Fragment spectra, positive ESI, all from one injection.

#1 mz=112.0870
54.0342, 10.5 (C3H4N+ (loss of C2H6N2)); 59.0606, 2.6 (C2H7N2+ (loss of C3H3N)); 67.0544, 0.9; 70.0653, 0.9; 71.0605, 22.6 (C3H7N2+ (loss of C2H3N)); 84.0810, 0.8; 85.0762, 7.4 (C4H9N2+ (loss of HCN)); 94.0653, 1.4; 95.0606, 14.1 (C5H7N2+ (loss of NH3)); 112.0871, 100.0 (precursor)
Which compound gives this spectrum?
The ion is C5H10N3+. (p = 1.00). RT = 1.9 min

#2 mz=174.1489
86.0965, 100.0 (C5H12N+ (loss of C4H8O2)); 116.9663, 7.1; 130.9819, 3.8; 131.9534, 3.6; 131.9816, 3.5; 145.9971, 3.2; 159.0133, 5.9; 159.9847, 5.5; 160.0133, 37.3; 174.1488, 47.7 (precursor)
What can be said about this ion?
Likely formula C9H19NO2 ([M+H]+, ion C9H20NO2+). (p = 0.93). RT = 3.6 min

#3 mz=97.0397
55.0181, 1.6; 69.0449, 49.3 (C3H5N2+ (loss of CO)); 69.0700, 1.6; 70.0653, 2.2; 79.0544, 2.8; 97.0398, 100.0 (precursor)
What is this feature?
Likely formula C4H4N2O ([M+H]+, ion C4H5N2O+). (p = 0.92). RT = 1.9 min.
Possible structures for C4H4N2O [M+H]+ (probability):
  14% 1H-imidazole-5-carbaldehyde, O=Cc1cnc[nH]1
  86% none of these

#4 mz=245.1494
70.0290, 11.7 (C3H4NO+); 109.1013, 100.0 (C8H13+); 137.0962, 21.3 (C9H13O+); 139.0755, 11.7 (C8H11O2+); 143.0856, 16.5; 147.0805, 11.6 (C10H11O+ (loss of CH10N2O3)); 155.1069, 16.3 (C9H15O2+ (loss of C2H6N2O2)); 156.1021, 38.0 (C8H14NO2+ (loss of C3H7NO2)); 157.1014, 13.6; 165.0912, 32.7 (C10H13O2+ (loss of CH8N2O2)); 172.1334, 51.5 (C9H18NO2+ (loss of C2H3NO2)); 173.1174, 82.2 (C9H17O3+ (loss of C2H4N2O)); 174.1127, 10.5 (C8H16NO3+ (loss of C3H5NO)); 175.0965, 9.0 (C8H15O4+ (loss of C3H6N2)); 182.1178, 86.3 (C10H16NO2+ (loss of CH5NO2)); 193.0861, 11.5; 199.1443, 88.6 (C10H19N2O2+ (loss of CH2O2)); 200.1283, 33.9 (C10H18NO3+ (loss of CH3NO)); 210.1126, 30.3 (C11H16NO3+ (loss of H2O + NH3)); 211.0966, 30.1; 228.1231, 23.6 (C11H18NO4+ (loss of NH3)); 245.1512, 27.7 (precursor)
Best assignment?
Likely formula C11H20N2O4 ([M+H]+, ion C11H21N2O4+). Class: Carboxylic acids and derivatives. (p = 0.98). RT = 4.8 min

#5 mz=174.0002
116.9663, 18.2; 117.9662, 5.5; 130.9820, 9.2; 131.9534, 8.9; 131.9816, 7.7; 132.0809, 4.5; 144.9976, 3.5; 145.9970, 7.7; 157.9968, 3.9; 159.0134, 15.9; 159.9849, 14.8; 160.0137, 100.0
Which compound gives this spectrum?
No confident match or formula. RT = 7.0 min

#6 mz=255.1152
192.0833, 100.0 (C8H12F2NO2+ (loss of CH5NO2)); 209.1097, 11.7 (C8H15F2N2O2+ (loss of CH2O2)); 255.1153, 11.0 (precursor)
Identity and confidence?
Likely formula C9H16F2N2O4 ([M+H]+, ion C9H17F2N2O4+). (p = 0.96). RT = 4.1 min.
Possible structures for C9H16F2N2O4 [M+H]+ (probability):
  12% NC(CCCCNCC(F)(F)C(=O)O)C(=O)O (in silico)
  4% NC(CCCCC(N)(C(=O)O)C(F)F)C(=O)O (in silico)
  84% none of these

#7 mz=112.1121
58.0654, 100.0 (C3H8N+ (loss of C4H6)); 68.0497, 6.5 (C4H6N+ (loss of C3H8)); 69.0337, 21.9; 69.0448, 4.0; 71.0605, 17.9; 84.0810, 9.3 (C5H10N+ (loss of C2H4)); 94.0654, 3.8; 95.0606, 3.1; 112.1123, 42.9 (precursor)
Which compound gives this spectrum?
The ion is C7H14N+. (p = 0.91). RT = 2.2 min.
Possible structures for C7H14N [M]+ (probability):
  41% 1,1-dimethyl-3,6-dihydro-2H-pyridin-1-ium, C[N+]1(C)CC=CCC1
  3% C=CC1CC[N+]1(C)C (in silico)
  56% none of these

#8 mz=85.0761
56.0498, 66.7 (C3H6N+ (loss of CH3N)); 56.9651, 2.2; 57.0338, 2.1; 57.0450, 5.2 (C2H5N2+ (loss of C2H4)); 57.0576, 3.1; 57.0702, 2.6; 58.0290, 15.5; 58.0654, 8.4 (C3H8N+ (loss of HCN)); 67.0544, 4.8; 68.0497, 24.3 (C4H6N+ (loss of NH3)); 83.0605, 2.9; 85.0762, 100.0 (precursor)
Which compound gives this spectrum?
Likely formula C4H8N2 ([M+H]+, ion C4H9N2+). (p = 0.93). RT = 1.9 min

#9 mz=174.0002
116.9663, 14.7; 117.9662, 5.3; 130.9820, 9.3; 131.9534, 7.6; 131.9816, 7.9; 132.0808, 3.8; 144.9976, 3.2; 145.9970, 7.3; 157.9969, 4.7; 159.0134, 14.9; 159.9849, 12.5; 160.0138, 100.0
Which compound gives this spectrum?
No annotation. RT = 3.1 min

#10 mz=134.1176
56.0498, 16.8 (C3H6N+ (loss of C3H10O2)); 74.0602, 100.0 (C3H8NO+ (loss of C3H8O)); 87.0634, 12.7; 88.0395, 4.3; 88.0697, 23.0; 98.0966, 8.4 (C6H12N+ (loss of 2 H2O)); 116.0708, 3.7; 134.1177, 4.6 (precursor)
What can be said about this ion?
Likely formula C6H15NO2 ([M+H]+, ion C6H16NO2+). (p = 0.99). RT = 2.0 min.
Possible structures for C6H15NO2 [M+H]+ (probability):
  10% CC(C)NC(C)C(O)O (in silico)
  9% Diisopropanolamine, CC(O)CNCC(C)O
  3% 4-(2-hydroxyethylamino)butan-2-ol, CC(O)CCNCCO
  78% none of these

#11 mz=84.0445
56.0498, 21.1 (C3H6N+ (loss of CO)); 67.0544, 0.9; 74.0601, 8.3; 84.0446, 100.0 (precursor)
What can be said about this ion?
Likely formula C4H5NO ([M+H]+, ion C4H6NO+). (p = 0.92). RT = 1.8 min

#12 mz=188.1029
60.0446, 12.0 (C2H6NO+); 86.0602, 7.9 (C4H8NO+); 87.0442, 66.0 (C4H7O2+); 102.0666, 2.3; 104.0707, 4.5 (C4H10NO2+ (loss of C3H4N2O)); 111.0555, 19.4 (C5H7N2O+ (loss of C2H7NO2)); 116.9663, 2.7; 117.9665, 3.8; 124.0760, 2.9; 128.0706, 2.9 (C6H10NO2+ (loss of CH4N2O)); 128.0820, 13.5 (C5H10N3O+ (loss of C2H4O2)); 129.0660, 28.8 (C5H9N2O2+ (loss of C2H5NO)); 144.9980, 4.6; 145.9971, 10.3; 146.0926, 69.2 (C5H12N3O2+ (loss of C2H2O)); 170.0816, 2.7; 172.9929, 5.4; 173.0243, 4.0; 173.0842, 7.4; 173.9935, 15.0; 174.0048, 2.1; 188.1028, 100.0 (precursor)
Identity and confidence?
Likely formula C7H13N3O3 ([M+H]+, ion C7H14N3O3+). (p = 0.92). RT = 2.9 min.
Possible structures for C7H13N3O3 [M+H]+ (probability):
  7% CC(=O)NC(=N)NCCCC(=O)O (in silico)
  4% CC(=O)OC(=O)CCCN=C(N)N (in silico)
  89% none of these

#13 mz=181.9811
56.0498, 3.8; 87.0443, 3.4; 90.9478, 9.3; 96.0445, 3.9; 105.9350, 6.9; 114.0916, 4.8; 123.9457, 4.0; 135.9759, 100.0 (C3H7BrN+ (loss of CH2O2)); 136.0871, 4.1; 149.9615, 10.6; 150.0270, 12.2; 164.0427, 5.1; 164.0709, 4.8; 167.9719, 4.9; 170.0294, 8.7; 181.9816, 14.2 (precursor)
Identity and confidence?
Likely formula C4H8BrNO2 ([M+H]+, ion C4H9BrNO2+). Class: Carboxylic acids and derivatives. (p = 0.92). RT = 2.4 min

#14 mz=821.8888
74.0601, 9.1 (C3H8NO+); 92.0708, 11.2 (C3H10NO2+); 307.0921, 10.0; 321.1083, 24.4; 350.9836, 7.5; 357.9571, 15.2; 362.9836, 13.6; 374.9838, 100.0; 403.0153, 7.5; 431.0100, 17.7; 435.0048, 15.8; 449.0207, 36.3; 451.8280, 20.8; 469.8377, 18.4; 484.8618, 6.8; 500.8814, 37.6; 501.8886, 9.0; 528.8766, 36.4; 542.8911, 22.1; 560.9023, 18.0; 602.9131, 9.7; 626.7782, 12.6
Annotation?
The ion is C30H19Br2ClF3N3NaO6S+. (p = 1.00). RT = 5.6 min

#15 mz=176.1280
70.0653, 16.3 (C4H8N+); 88.0758, 100.0 (C4H10NO+ (loss of C4H8O2)); 126.0915, 14.8 (C7H12NO+ (loss of CH6O2)); 158.1177, 7.9 (C8H16NO2+ (loss of H2O)); 162.0129, 4.8; 176.1282, 65.6 (precursor)
Which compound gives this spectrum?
Likely formula C8H17NO3 ([M+H]+, ion C8H18NO3+). (p = 0.99). RT = 2.9 min.
Possible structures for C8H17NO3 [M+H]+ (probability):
  11% methyl 3-(2-hydroxypropylamino)-2-methylpropanoate, COC(=O)C(C)CNCC(C)O
  89% none of these

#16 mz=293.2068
70.0653, 3.7; 88.0758, 24.7 (C4H10NO+); 132.1021, 38.4 (C6H14NO2+); 150.1127, 14.1 (C6H16NO3+); 162.1126, 23.4 (C7H16NO3+); 188.1284, 100.0 (C9H18NO3+); 218.1390, 3.3; 293.2060, 3.2 (precursor)
Best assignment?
Ion C13H29N2O5+; neutral C13H28N2O5, RDBE 1; structure open. RT = 2.5 min

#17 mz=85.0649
53.0025, 6.1; 53.9978, 2.7; 55.0545, 8.0 (C4H7+ (loss of CH2O)); 56.0498, 3.5; 56.9651, 18.1; 57.0338, 13.1 (C3H5O+ (loss of C2H4)); 57.0701, 24.0 (C4H9+ (loss of CO)); 65.0388, 4.2; 67.0544, 36.0 (C5H7+ (loss of H2O)); 68.0244, 3.8; 68.0497, 22.1; 76.1037, 2.2; 85.0649, 100.0 (precursor)
Which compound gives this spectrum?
Likely formula C5H8O ([M+H]+, ion C5H9O+). (p = 0.94). RT = 4.5 min.
Possible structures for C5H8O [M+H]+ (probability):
  24% Cyclopentanone, O=C1CCCC1
  76% none of these

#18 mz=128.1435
55.0545, 2.9 (C4H7+ (loss of C4H11N)); 58.0290, 1.0; 58.0654, 3.3 (C3H8N+ (loss of C5H10)); 81.9584, 0.5; 82.0653, 4.3; 83.0857, 6.8 (C6H11+ (loss of C2H7N)); 86.0966, 0.5 (C5H12N+ (loss of C3H6)); 100.0758, 2.0; 100.1123, 0.6 (C6H14N+ (loss of C2H4)); 110.0601, 1.4; 128.1435, 100.0 (precursor)
What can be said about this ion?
Likely formula C8H17N ([M+H]+, ion C8H18N+). (p = 0.93). RT = 3.7 min.
Possible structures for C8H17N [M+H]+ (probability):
  30% N,N-Dimethylcyclohexanamine, CN(C)C1CCCCC1
  16% N-Ethylcyclohexylamine, CCNC1CCCCC1
  54% none of these

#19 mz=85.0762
53.0025, 9.5; 56.0497, 4.4 (C3H6N+ (loss of CH3N)); 56.9651, 4.6; 57.0338, 3.2; 57.0702, 4.5; 67.0544, 8.9; 68.0245, 13.7; 68.0497, 100.0 (C4H6N+ (loss of NH3)); 85.0762, 73.0 (precursor)
What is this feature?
Likely formula C4H8N2 ([M+H]+, ion C4H9N2+). (p = 0.93). RT = 2.2 min

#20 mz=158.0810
55.0180, 2.0; 58.0654, 4.6 (C3H8N+); 70.0652, 65.5 (C4H8N+ (loss of C3H4O3)); 72.0809, 14.7 (C4H10N+ (loss of C3H2O3)); 86.0600, 2.4; 88.0758, 31.3 (C4H10NO+ (loss of C3H2O2)); 98.0601, 14.7 (C5H8NO+ (loss of C2H4O2)); 102.0915, 6.5 (C5H12NO+ (loss of C2O2)); 112.0758, 50.1 (C6H10NO+ (loss of CH2O2)); 113.0598, 13.5 (C6H9O2+ (loss of CH3NO)); 115.9701, 11.1; 116.0708, 2.2; 129.9858, 23.7; 130.0864, 26.2 (C6H12NO2+ (loss of CO)); 130.9817, 2.2; 140.0707, 17.0 (C7H10NO2+ (loss of H2O)); 144.0014, 29.7; 156.0012, 8.1; 158.0814, 100.0 (precursor)
What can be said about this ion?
The ion is C7H12NO3+. (p = 1.00). RT = 4.0 min

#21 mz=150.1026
55.9346, 0.6; 90.9478, 0.9; 96.0683, 2.2; 97.0761, 1.7 (C5H9N2+ (loss of C3H3N)); 104.9635, 0.7; 105.9349, 0.5; 117.9458, 0.7; 117.9586, 0.7; 122.0318, 1.1; 122.0600, 0.5; 123.0918, 12.0 (C7H11N2+ (loss of HCN)); 135.9564, 0.8; 150.1027, 100.0 (precursor)
What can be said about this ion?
The ion is C8H12N3+. (p = 0.99). RT = 3.1 min

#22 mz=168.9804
61.0109, 8.9; 72.9372, 8.2; 81.0701, 3.8; 88.9686, 10.1 (C2HO2S+ (loss of CH4O4)); 90.9478, 20.2; 95.0858, 4.0; 102.9478, 3.7; 104.9635, 100.0 (C2HO3S+ (loss of CH2O2 + H2O)); 106.9438, 4.1; 108.9590, 8.9 (CHO4S+ (loss of C2H4O2)); 109.0650, 6.8; 109.1013, 6.9; 118.9792, 38.9; 122.9740, 53.4 (C2H3O4S+ (loss of CH2O2)); 123.0805, 6.5; 132.9584, 11.3 (C3HO4S+ (loss of 2 H2O)); 136.9537, 4.1 (C2HO5S+ (loss of CH4O)); 136.9897, 56.9; 150.9514, 7.2; 150.9690, 18.2 (C3H3O5S+ (loss of H2O)); 155.0298, 4.7; 166.9852, 4.1
Identity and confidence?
Ion formula probably C3H5O6S+. (p = 0.79). RT = 1.6 min

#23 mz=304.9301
107.0864, 3.3; 135.0814, 7.3; 153.0921, 15.6; 210.9486, 4.5; 213.1274, 3.1; 224.9637, 3.4; 240.9718, 4.7; 256.9700, 7.4; 257.9764, 11.0; 258.8884, 13.3 (C6H3Cl3O3P+ (loss of C2H6O)); 258.9828, 14.0; 272.9040, 97.3 (C7H5Cl3O3P+ (loss of CH4O)); 276.8990, 10.9 (C6H5Cl3O4P+ (loss of C2H4)); 286.9199, 6.6 (C8H7Cl3O3P+ (loss of H2O)); 286.9776, 8.0; 290.9146, 100.0 (C7H7Cl3O4P+ (loss of CH2)); 304.9307, 4.8 (precursor)
Annotation?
Likely formula C8H8Cl3O4P ([M+H]+, ion C8H9Cl3O4P+). (p = 0.91). RT = 2.0 min.
Possible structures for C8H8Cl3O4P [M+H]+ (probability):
  12% dimethyl (2,4,5-trichlorophenyl) phosphate, COP(=O)(OC)Oc1cc(Cl)c(Cl)cc1Cl
  88% none of these

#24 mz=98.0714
54.0341, 8.1 (C3H4N+ (loss of CH4N2)); 55.0181, 7.4; 55.0545, 4.0; 56.0497, 5.6 (C3H6N+ (loss of CH2N2)); 68.0496, 5.3; 69.0336, 22.5; 70.0652, 42.6; 71.0605, 100.0 (C3H7N2+ (loss of HCN)); 81.0447, 4.8 (C4H5N2+ (loss of NH3)); 98.0714, 85.3 (precursor)
What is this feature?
Likely formula C4H7N3 ([M+H]+, ion C4H8N3+). (p = 0.96). RT = 1.9 min

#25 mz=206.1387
70.0653, 10.2 (C4H8N+); 88.0758, 100.0 (C4H10NO+); 101.0599, 7.9 (C5H9O2+); 126.0915, 6.8 (C7H12NO+ (loss of C2H8O3)); 206.1389, 47.4 (precursor)
What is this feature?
The ion is C9H20NO4+. (p = 1.00). RT = 2.5 min

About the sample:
Mass spectrometer: Q Exactive HF
Preparation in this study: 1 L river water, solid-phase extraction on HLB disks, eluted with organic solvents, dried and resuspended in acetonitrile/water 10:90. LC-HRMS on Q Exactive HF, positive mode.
Setting: river, Luxembourg monitoring
Method: LC-HRMS Q Exactive HF, positive mode
Material: river surface water
Extract: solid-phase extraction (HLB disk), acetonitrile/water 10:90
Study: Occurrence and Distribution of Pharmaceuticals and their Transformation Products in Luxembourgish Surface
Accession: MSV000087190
